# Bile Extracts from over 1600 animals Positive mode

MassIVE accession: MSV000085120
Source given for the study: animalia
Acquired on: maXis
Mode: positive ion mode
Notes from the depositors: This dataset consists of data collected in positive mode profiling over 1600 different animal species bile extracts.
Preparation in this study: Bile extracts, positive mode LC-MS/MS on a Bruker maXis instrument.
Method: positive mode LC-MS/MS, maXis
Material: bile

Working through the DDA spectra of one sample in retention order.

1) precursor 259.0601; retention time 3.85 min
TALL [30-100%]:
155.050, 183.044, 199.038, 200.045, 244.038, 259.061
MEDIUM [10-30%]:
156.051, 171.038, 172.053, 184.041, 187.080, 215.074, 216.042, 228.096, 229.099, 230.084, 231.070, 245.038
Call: The ion is C14H11O5+. Confidence 0.98.
Peaks: 155.050 C11H7O+ (loss of C3H4O4); 183.044 C12H7O2+ (loss of C2H4O3); 199.038 C12H7O3+ (loss of C2H4O2); 259.061 C14H11O5+ (precursor)

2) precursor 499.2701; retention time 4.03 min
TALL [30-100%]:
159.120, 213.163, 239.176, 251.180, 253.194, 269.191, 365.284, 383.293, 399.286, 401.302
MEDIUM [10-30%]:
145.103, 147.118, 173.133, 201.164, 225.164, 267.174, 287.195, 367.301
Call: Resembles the [M+H-H2O]+ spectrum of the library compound (CC(CCC(CCO)OS(=O)(=O)O)C1CCC2C3C(O)CC4CC(O)CCC4(C)C3CC(O)C12C, m/z 501.2881); the precursor differs by -H2. That gives C26H43O7S+. The scaffold is a hypothesis.
Peaks: 145.103 C8H17S+; 147.118 C11H15+; 159.120 C9H19S+; 173.133 C13H17+; 201.164 C15H21+; 213.163 C16H21+; 225.164 C17H21+; 253.194 C19H25+; 365.284 C23H41OS+ (loss of C3H2O6); 367.301 C23H43OS+ (loss of C3O6); 401.302 C26H41O3+ (loss of H2O4S)

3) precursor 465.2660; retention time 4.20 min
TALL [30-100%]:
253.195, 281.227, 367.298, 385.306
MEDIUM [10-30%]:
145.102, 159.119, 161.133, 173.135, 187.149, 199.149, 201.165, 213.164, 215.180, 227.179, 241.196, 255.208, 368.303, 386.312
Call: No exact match. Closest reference: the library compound, CC(CCC(CCO)OS(=O)(=O)O)C1CCC2C3C(O)CC4CC(O)CCC4(C)C3CC(O)C12C ([M+H-2H2O]+ 483.2775), shifted by -18.0106 (-H2O). That gives C26H41O5S+. Treat the relationship as a lead only.
Peaks: 145.102 C11H13+; 159.119 C9H19S+; 161.133 C12H17+; 173.135 C10H21S+; 187.149 C14H19+; 199.149 C15H19+; 201.165 C12H25S+; 213.164 C16H21+; 215.180 C16H23+; 227.179 C17H23+; 253.195 C19H25+; 255.208 C19H27+; 367.298 C26H39O+ (loss of H2O4S); 385.306 C26H41O2+ (loss of SO3)

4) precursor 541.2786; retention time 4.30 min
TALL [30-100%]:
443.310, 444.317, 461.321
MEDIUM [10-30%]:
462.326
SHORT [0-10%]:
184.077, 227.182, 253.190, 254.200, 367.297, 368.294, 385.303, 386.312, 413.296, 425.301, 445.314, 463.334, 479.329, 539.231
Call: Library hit: CC(CCC(CCO)OS(=O)(=O)O)C1CCC2C3C(O)CC4CC(O)CCC4(C)C3CC(O)C12C; C26H46O8S; [M+Na]+.
Peaks: 227.182 C14H27S+; 443.310 C26H44NaO4+ (loss of H2O4S); 461.321 C26H46NaO5+ (loss of SO3)

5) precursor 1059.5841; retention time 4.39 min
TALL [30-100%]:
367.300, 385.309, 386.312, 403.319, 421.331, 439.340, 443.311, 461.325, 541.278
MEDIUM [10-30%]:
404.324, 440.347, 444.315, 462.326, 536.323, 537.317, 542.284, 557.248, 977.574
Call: No confident match or formula.

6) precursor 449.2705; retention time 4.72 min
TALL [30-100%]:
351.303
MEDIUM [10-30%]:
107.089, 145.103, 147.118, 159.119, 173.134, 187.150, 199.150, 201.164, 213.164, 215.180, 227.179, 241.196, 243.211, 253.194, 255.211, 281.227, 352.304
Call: Tentative composition C26H41O4S+. Confidence 0.50.
Peaks: 145.103 C8H17S+; 147.118 C11H15+; 159.119 C9H19S+; 173.134 C13H17+; 199.150 C12H23S+; 201.164 C15H21+; 213.164 C16H21+; 215.180 C16H23+; 227.179 C17H23+; 243.211 C18H27+; 253.194 C19H25+ (loss of C7H16O4S); 255.211 C19H27+ (loss of C7H14O4S); 351.303 C26H39+ (loss of H2O4S)

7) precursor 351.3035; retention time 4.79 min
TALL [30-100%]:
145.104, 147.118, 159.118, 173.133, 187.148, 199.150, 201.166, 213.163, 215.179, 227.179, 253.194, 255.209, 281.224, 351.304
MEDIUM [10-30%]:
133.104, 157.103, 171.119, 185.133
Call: The ion is C26H39+. Confidence 0.94.
Peaks: 147.118 C11H15+; 159.118 C12H15+ (loss of C14H24); 173.133 C13H17+ (loss of C13H22); 185.133 C14H17+ (loss of C12H22); 187.148 C14H19+ (loss of C12H20); 213.163 C16H21+ (loss of C10H18); 215.179 C16H23+ (loss of C10H16); 227.179 C17H23+ (loss of C9H16); 253.194 C19H25+ (loss of C7H14); 255.209 C19H27+ (loss of C7H12); 281.224 C21H29+ (loss of C5H10); 351.304 C26H39+ (precursor)

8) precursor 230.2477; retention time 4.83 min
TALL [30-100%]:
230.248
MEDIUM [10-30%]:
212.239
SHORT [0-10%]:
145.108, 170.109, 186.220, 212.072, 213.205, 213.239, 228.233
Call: Ion C14H32NO+, likely [M+H]+ of C14H31NO; structure open. Confidence 0.97.
Peaks: 212.239 C14H30N+ (loss of H2O); 230.248 C14H32NO+ (precursor)

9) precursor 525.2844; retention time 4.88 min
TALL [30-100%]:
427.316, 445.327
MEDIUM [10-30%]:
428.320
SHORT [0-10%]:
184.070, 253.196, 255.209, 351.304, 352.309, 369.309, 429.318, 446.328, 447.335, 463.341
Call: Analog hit: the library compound | CC(CCC(CCO)OS(=O)(=O)O)C1CCC2C3C(O)CC4CC(O)CCC4(C)C3CC(O)C12C | [M+Na]+ | delta -15.9949 | -O. Likely C26H46O7S, observed as [M+Na]+. Suggests one oxygen fewer (a deoxy form). Treat the relationship as a lead only.
Peaks: 427.316 C26H44NaO3+ (loss of H2O4S); 445.327 C26H46NaO4+ (loss of SO3)

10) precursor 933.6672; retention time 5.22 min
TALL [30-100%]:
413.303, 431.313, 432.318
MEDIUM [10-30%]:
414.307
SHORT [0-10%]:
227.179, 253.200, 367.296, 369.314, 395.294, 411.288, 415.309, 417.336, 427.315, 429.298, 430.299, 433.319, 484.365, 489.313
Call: The ion is C54H93O12+. Class: Steroids and steroid derivatives. Confidence 0.99.
Peaks: 367.296 C26H39O+; 395.294 C27H39O2+; 411.288 C27H39O3+; 413.303 C27H41O3+; 429.298 C27H41O4+; 431.313 C27H43O4+; 489.313 C36H41O+
Ranked candidates for C27H46O6 [2M+H]+: 30% CC(CCC(O)C(C)C(=O)O)C1CCC2C3C(O)CC4CC(O)CCC4(C)C3CC(O)C12C; 8% CC(CCCC(C)(O)C(=O)O)C1CCC2C3C(O)CC4CC(O)CCC4(C)C3CC(O)C12C; 6% CC(CCCC(CO)C(=O)O)C1CCC2C3C(O)CC4CC(O)CCC4(C)C3CC(O)C12C; 4% CC(CCCC(C)C1C(O)CC2C3C(O)CC4CC(O)CCC4(C)C3CC(O)C21C)C(=O)O; 52% none of these

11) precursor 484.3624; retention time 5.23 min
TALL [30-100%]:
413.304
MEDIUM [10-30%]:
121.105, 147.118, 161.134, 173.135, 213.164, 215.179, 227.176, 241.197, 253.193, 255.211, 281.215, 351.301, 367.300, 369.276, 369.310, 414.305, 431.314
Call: Ion C27H50NO6+, likely [M+NH4]+ of C27H46O6; structure open. Confidence 0.92.
Peaks: 147.118 C11H15+; 213.164 C16H21+; 215.179 C16H23+; 241.197 C18H25+; 253.193 C19H25+; 255.211 C19H27+; 367.300 C26H39O+ (loss of CH11NO5); 369.276 C25H37O2+ (loss of C2H13NO4); 413.304 C27H41O3+ (loss of H9NO3); 431.314 C27H43O4+ (loss of 2 H2O + NH3)
Ranked candidates for C27H46O6 [M+NH4]+: 18% CC(CCCC(C)(O)C(=O)O)C1CCC2C3C(O)CC4CC(O)CCC4(C)C3CC(O)C12C; 9% CC(CCCC(CO)C(=O)O)C1CCC2C3C(O)CC4CC(O)CCC4(C)C3CC(O)C12C; 7% CC(CCC(O)C(C)C(=O)O)C1CCC2C3C(O)CC4CC(O)CCC4(C)C3CC(O)C12C; 66% none of these

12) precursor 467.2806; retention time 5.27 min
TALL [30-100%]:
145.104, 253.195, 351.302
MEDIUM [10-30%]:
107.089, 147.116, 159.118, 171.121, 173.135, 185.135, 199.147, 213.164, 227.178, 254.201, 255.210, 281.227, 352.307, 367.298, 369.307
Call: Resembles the [M+H-2H2O]+ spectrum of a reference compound (CC(CCCC(C)(O)COS(=O)(=O)O)C1CCC2C3C(O)CC4CC(O)CCC4(C)C3CC(O)C12C, m/z 497.2931); the precursor differs by -CH2O. That gives C26H43O5S+. Treat the relationship as a lead only.
Peaks: 145.104 C8H17S+; 147.116 C11H15+; 159.118 C12H15+; 171.121 C10H19S+; 173.135 C10H21S+; 185.135 C11H21S+; 199.147 C15H19+; 213.164 C16H21+; 227.178 C17H23+; 253.195 C19H25+; 255.210 C19H27+

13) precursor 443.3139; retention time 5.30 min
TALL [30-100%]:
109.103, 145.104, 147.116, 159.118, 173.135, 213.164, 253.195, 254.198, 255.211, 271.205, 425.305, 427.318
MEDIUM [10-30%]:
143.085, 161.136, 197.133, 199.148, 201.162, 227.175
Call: The ion is C28H43O4+. Class: Steroids and steroid derivatives. Confidence 0.99.
Peaks: 143.085 C11H11+; 147.116 C11H15+; 159.118 C12H15+; 197.133 C15H17+; 199.148 C15H19+; 201.162 C15H21+; 213.164 C16H21+; 253.195 C19H25+ (loss of C9H18O4); 255.211 C19H27+ (loss of C9H16O4); 271.205 C19H27O+ (loss of C9H16O3); 425.305 C28H41O3+ (loss of H2O)

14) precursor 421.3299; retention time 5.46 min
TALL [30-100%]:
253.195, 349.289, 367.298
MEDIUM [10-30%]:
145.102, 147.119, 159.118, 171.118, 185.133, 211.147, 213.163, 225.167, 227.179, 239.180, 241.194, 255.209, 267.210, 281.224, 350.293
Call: The ion is C26H45O4+. Confidence 1.00.
Peaks: 145.102 C11H13+; 159.118 C12H15+; 171.118 C13H15+; 185.133 C14H17+; 211.147 C16H19+; 213.163 C16H21+; 227.179 C17H23+ (loss of C9H22O4); 349.289 C26H37+ (loss of H8O4); 367.298 C26H39O+ (loss of 3 H2O)

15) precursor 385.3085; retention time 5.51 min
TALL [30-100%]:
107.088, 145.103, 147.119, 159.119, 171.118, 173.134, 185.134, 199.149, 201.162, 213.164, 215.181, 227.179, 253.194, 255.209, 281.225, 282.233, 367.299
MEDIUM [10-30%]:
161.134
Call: The ion is C26H41O2+. Class: Steroids and steroid derivatives. Possibly formed in the source. Confidence 1.00.
Peaks: 171.118 C13H15+; 185.134 C14H17+; 199.149 C15H19+ (loss of C11H22O2); 201.162 C15H21+ (loss of C11H20O2); 213.164 C16H21+ (loss of C10H20O2); 227.179 C17H23+ (loss of C9H18O2); 253.194 C19H25+ (loss of C7H16O2); 255.209 C19H27+ (loss of C7H14O2); 281.225 C21H29+ (loss of C5H12O2); 367.299 C26H39O+ (loss of H2O)

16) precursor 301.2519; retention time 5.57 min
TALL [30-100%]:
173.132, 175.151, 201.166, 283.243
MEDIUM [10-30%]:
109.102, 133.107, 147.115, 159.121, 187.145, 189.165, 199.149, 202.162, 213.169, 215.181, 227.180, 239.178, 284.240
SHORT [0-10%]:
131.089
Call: The ion is C21H33O+. Confidence 0.96.
Peaks: 109.102 C8H13+ (loss of C13H20O); 173.132 C13H17+ (loss of C8H16O); 189.165 C14H21+ (loss of C7H12O); 199.149 C15H19+ (loss of C6H14O); 227.180 C17H23+ (loss of C4H10O); 239.178 C18H23+ (loss of C3H10O); 283.243 C21H31+ (loss of H2O)

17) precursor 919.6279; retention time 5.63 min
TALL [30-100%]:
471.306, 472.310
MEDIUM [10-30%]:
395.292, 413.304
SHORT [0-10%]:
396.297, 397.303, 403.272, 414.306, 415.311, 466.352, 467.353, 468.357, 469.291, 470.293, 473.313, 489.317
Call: The ion is C54H88NaO10+. Class: Steroids and steroid derivatives. Confidence 0.94.

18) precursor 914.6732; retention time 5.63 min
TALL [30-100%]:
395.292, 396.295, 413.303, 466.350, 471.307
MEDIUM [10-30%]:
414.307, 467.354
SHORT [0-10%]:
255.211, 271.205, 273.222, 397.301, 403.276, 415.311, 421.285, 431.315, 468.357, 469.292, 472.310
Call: The ion is C54H92NO10+. Another ion of the same compound would help confirm this. Confidence 0.92.
Peaks: 255.211 C19H27+; 395.292 C27H39O2+; 413.303 C27H41O3+; 421.285 C32H37+; 431.315 C27H43O4+

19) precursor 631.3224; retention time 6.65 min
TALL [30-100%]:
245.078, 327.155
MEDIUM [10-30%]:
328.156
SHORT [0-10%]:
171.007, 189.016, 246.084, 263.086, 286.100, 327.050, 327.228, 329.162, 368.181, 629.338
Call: The ion is C36H48NaO8+. Class: Benzene and substituted derivatives. Confidence 0.98.
Peaks: 245.078 C12H14NaO4+; 327.155 C18H24NaO4+

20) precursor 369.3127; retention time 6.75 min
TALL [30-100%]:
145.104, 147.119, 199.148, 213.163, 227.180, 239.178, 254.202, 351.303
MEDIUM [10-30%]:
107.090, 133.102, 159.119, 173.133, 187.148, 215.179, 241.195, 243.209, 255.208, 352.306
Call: The ion is C26H41O+. Confidence 1.00.
Peaks: 133.102 C10H13+; 173.133 C13H17+ (loss of C13H24O); 187.148 C14H19+ (loss of C12H22O); 199.148 C15H19+ (loss of C11H22O); 213.163 C16H21+ (loss of C10H20O); 215.179 C16H23+ (loss of C10H18O); 227.180 C17H23+ (loss of C9H18O); 239.178 C18H23+ (loss of C8H18O); 241.195 C18H25+ (loss of C8H16O); 243.209 C18H27+ (loss of C8H14O); 255.208 C19H27+ (loss of C7H14O); 351.303 C26H39+ (loss of H2O)
